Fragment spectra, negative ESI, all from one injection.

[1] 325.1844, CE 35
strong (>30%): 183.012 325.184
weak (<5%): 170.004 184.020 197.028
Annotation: Composition C18H29O3S-; not identified further. Likely class: Benzene and substituted derivatives. Retention 9.7 min.
Fragment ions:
- 325.184 = C18H29O3S- (precursor)
- 197.028 = C9H9O3S-
- 184.020 = C8H8O3S-•
- 183.012 = C8H7O3S-

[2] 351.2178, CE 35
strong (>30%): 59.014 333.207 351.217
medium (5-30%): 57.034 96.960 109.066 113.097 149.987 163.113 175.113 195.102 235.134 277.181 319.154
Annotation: Composition C20H31O5-; not identified further. Retention 9.7 min.
Fragment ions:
- 351.217 = C20H31O5- (precursor)
- 333.207 = C20H29O4- (H2O lost)
- 277.181 = C17H25O3- (C3H6O2 lost)
- 235.134 = C14H19O3-
- 195.102 = C11H15O3-
- 175.113 = C12H15O-
- 163.113 = C11H15O-
- 113.097 = C7H13O-
- 109.066 = C7H9O-
- 59.014 = C2H3O2-
- 57.034 = C3H5O-

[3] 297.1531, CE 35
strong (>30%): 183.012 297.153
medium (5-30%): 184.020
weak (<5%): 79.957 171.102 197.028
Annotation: Composition C16H25O3S-; not identified further. Likely class: Benzene and substituted derivatives. Retention 9.7 min.
Fragment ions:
- 297.153 = C16H25O3S- (precursor)
- 197.028 = C9H9O3S-
- 184.020 = C8H8O3S-•
- 183.012 = C8H7O3S-

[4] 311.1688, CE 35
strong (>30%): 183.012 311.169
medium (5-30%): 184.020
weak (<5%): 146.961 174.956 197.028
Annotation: Composition C17H27O3S-; not identified further. Likely class: Benzene and substituted derivatives. Retention 9.8 min.
Fragment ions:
- 311.169 = C17H27O3S- (precursor)
- 184.020 = C8H8O3S-•
- 183.012 = C8H7O3S-

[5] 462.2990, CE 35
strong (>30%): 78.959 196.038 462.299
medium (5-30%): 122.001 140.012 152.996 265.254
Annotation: C23H45NO6P-; most likely C23H46NO6P as [M-H]-. No structure assigned. Likely class: Glycerophospholipids. Retention 9.8 min.
Fragment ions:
- 462.299 = C23H45NO6P- (precursor)
- 265.254 = C18H33O-
- 196.038 = C5H11NO5P-
- 152.996 = C3H6O5P-
- 140.012 = C2H7NO4P-
- 122.001 = C2H5NO3P-
- 78.959 = O3P-

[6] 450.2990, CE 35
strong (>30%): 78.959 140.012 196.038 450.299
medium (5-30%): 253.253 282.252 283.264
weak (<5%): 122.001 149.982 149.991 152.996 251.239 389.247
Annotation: Composition C22H45NO6P-; not identified further. Likely class: Glycerophospholipids. Retention 9.8 min.
Fragment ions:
- 450.299 = C22H45NO6P- (precursor)
- 283.264 = C18H35O2-
- 253.253 = C17H33O-
- 196.038 = C5H11NO5P-
- 152.996 = C3H6O5P-
- 140.012 = C2H7NO4P-
- 122.001 = C2H5NO3P-
- 78.959 = O3P-

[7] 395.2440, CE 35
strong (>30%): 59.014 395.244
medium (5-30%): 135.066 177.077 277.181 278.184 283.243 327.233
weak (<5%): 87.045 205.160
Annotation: Composition C22H35O6-; not identified further. Retention 9.8 min.
Fragment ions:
- 395.244 = C22H35O6- (precursor)
- 283.243 = C21H31-
- 277.181 = C17H25O3-
- 177.077 = C7H13O5-
- 135.066 = C5H11O4-
- 87.045 = C4H7O2-
- 59.014 = C2H3O2-

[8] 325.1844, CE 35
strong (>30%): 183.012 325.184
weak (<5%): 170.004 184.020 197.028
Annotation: Composition C18H29O3S-; not identified further. Likely class: Benzene and substituted derivatives. Retention 9.8 min.
Fragment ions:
- 325.184 = C18H29O3S- (precursor)
- 197.028 = C9H9O3S-
- 184.020 = C8H8O3S-•
- 183.012 = C8H7O3S-

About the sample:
Organism or sample type: Homo sapiens
Acquired on: Thermo Fusion Tribrid Orbitrap
Preparation in this study: Biopsies (~5 mg) homogenised in 80% methanol, centrifuged, dried, reconstituted in 15% acetonitrile; reversed-phase UPLC CSH C18 on Orbitrap Fusion Tribrid, untargeted LC-MS.
Study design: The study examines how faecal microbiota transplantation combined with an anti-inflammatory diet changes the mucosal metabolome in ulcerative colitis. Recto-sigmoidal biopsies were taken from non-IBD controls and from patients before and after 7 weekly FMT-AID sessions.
Clinical group: ulcerative colitis
Material: colon biopsy
Treatment: before FMT-AID
This injection: chromatography: Reversed phase; ACQUITY UPLC CSH C18 (100 x 1 mm, 1.7 um)
Title: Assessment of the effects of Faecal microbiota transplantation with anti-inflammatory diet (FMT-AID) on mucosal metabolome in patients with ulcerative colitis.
